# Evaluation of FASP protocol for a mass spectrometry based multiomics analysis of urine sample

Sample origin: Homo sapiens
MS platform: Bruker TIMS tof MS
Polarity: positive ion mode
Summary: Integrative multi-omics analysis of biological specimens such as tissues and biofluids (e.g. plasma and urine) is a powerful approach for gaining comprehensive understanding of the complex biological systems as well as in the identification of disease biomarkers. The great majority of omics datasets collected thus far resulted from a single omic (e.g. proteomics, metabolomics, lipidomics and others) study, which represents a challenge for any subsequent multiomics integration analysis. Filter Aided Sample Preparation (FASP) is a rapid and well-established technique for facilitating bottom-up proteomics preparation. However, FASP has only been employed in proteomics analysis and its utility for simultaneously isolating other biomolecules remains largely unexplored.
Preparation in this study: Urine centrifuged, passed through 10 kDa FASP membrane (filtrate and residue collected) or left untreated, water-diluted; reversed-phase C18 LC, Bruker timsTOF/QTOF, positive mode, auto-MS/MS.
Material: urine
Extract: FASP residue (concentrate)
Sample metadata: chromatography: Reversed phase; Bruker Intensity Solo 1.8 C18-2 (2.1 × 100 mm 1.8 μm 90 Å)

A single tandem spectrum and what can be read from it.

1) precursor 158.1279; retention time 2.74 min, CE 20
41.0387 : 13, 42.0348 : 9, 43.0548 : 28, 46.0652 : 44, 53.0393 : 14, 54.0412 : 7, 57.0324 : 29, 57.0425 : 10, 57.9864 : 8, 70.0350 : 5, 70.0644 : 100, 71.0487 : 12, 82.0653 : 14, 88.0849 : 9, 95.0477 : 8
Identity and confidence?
Composition C7H16N3O+; not identified further.
Annotated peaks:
- 41.0387 = C3H5+ (C4H11N3O lost)
- 43.0548 = C3H7+ (C4H9N3O lost)
- 46.0652 = C2H8N+ (C5H8N2O lost)
- 53.0393 = C4H5+ (C3H11N3O lost)
- 57.0324 = C3H5O+ (C4H11N3 lost)
- 70.0644 = C4H8N+ (C3H8N2O lost)
- 71.0487 = C4H7O+ (C3H9N3 lost)
- 82.0653 = C5H8N+ (C2H8N2O lost)
